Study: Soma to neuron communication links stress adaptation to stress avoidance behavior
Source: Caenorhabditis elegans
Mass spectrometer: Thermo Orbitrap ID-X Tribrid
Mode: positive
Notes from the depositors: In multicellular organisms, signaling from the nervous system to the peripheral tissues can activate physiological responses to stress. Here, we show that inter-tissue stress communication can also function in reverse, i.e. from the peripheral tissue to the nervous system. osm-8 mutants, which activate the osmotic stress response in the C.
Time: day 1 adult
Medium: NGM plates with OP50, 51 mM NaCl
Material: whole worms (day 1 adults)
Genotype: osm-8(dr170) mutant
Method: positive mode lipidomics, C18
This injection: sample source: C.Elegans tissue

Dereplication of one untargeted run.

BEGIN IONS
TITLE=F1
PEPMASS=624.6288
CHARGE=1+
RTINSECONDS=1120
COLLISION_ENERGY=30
606.617 999 C40H80NO2+
270.278 258 C17H36NO+
354.374 207
252.268 115 C17H34N+
606.737 68
607.619 67
117.999 54
END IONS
C40H82NO3+; most likely C40H81NO3 as [M+H]+. No structure assigned.

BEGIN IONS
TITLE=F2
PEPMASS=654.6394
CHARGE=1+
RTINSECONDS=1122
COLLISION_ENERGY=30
636.626 999 C41H82NO3+
270.279 279 C17H36NO+
252.269 217
637.636 196
384.386 95
95.085 78 C7H11+
112.072 73
163.839 69
152.005 68
END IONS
C41H84NO4+; most likely C41H83NO4 as [M+H]+. No structure assigned.

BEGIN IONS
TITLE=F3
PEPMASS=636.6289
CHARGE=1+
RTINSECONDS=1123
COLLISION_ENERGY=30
250.253 999 C17H32N+
268.263 176 C17H34NO+
238.252 123 C16H32N+
618.619 35
251.258 27
368.387 23
88.112 23
600.611 16
636.626 15 C41H82NO3+ (precursor)
209.033 13
111.081 11
END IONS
Composition C41H82NO3+; not identified further. Possibly an in-source product of F2.

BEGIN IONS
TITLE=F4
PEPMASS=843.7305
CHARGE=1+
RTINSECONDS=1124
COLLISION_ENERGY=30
184.073 999 C5H15NO4P+
352.091 67
312.246 59
799.110 58
215.165 54
END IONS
[M+H]+ of SM 44:1;O2, C49H99N2O6P (rule-based lipid annotation).

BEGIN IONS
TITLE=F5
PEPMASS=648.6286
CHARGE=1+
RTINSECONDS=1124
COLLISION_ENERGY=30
250.253 999 C17H32N+
238.253 246 C16H32N+
268.263 149 C17H34NO+
630.618 77 C42H80NO2+
618.619 29
251.257 28
264.268 21
121.101 19
398.400 18
95.085 18
81.070 16
135.117 14
97.101 12
END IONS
C42H82NO3+; most likely C42H81NO3 as [M+H]+. No structure assigned. Likely class: Sphingolipids.

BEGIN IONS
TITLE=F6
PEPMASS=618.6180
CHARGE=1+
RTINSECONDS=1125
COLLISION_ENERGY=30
250.253 999 C17H32N+
238.253 168 C16H32N+
268.263 148 C17H34NO+
618.622 34 C41H80NO2+ (precursor)
251.257 30
368.388 22
600.609 19
95.085 14
END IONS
Composition C41H80NO2+; not identified further.

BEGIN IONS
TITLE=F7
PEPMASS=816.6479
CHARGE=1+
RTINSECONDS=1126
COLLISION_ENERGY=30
675.627 999 C44H83O4+
95.086 117 C7H11+
676.636 112 C40H87NO4P+
97.101 81 C7H13+
184.074 79 C5H15NO4P+
109.102 77 C8H13+
171.996 54
121.102 47
112.951 40
END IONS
Composition C46H91NO8P+; not identified further.

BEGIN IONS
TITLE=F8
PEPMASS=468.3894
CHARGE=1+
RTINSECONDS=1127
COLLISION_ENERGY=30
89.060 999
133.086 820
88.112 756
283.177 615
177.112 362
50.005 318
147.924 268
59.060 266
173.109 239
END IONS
Composition C24H54NO7+; not identified further.

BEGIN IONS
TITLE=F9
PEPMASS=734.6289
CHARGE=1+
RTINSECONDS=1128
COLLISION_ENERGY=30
491.410 999 C31H55O4+
209.190 141 C14H25O+
121.101 134 C9H13+
109.101 117 C8H13+
492.414 115
191.180 112 C14H23+
83.086 104 C6H11+
135.117 90 C10H15+
283.226 90 C17H31O3+
95.086 86 C7H11+
97.101 47 C7H13+
491.501 42
81.070 41 C6H9+
139.112 34
125.096 30
111.117 26
99.080 25
93.070 22
END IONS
[M+NH4]+ of TG 42:3, C45H80O6 (rule-based lipid annotation). Only the total of carbons and double bonds is known.

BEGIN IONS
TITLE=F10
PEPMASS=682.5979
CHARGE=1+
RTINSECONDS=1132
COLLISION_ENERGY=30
409.332 999 C25H45O4+
397.331 903 C24H45O4+
563.506 557 C39H65NO+•
102.128 500
339.191 319
74.881 283
153.140 282
END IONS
Composition C41H80NO6+; not identified further.

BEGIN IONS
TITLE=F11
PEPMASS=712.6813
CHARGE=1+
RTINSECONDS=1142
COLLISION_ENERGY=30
694.671 999 C44H88NO4+
268.263 730 C17H34NO+
250.253 314 C17H32N+
676.658 300 C44H86NO3+
286.274 298 C17H36NO2+
296.297 122
251.237 108 C17H31O+
304.286 77
695.665 58
86.060 53 C4H8NO+
81.070 51 C6H9+
268.298 50
84.038 48
238.253 47 C16H32N+
269.265 44
658.653 42
282.280 41
188.242 40
END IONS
C44H90NO5+; most likely C44H89NO5 as [M+H]+. No structure assigned.

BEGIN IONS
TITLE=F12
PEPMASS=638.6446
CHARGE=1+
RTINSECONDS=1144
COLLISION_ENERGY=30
620.634 999 C41H82NO2+
270.279 342 C17H36NO+
368.388 171 C24H50NO+
252.268 161 C17H34N+
621.642 107
288.290 81
95.085 50 C7H11+
109.101 47 C8H13+
68.959 47
602.621 45 C41H80NO+
81.070 44 C6H9+
620.503 39
88.112 39
240.269 28
70.065 26
102.128 20
97.101 19
END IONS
C41H84NO3+; most likely C41H83NO3 as [M+H]+. No structure assigned.
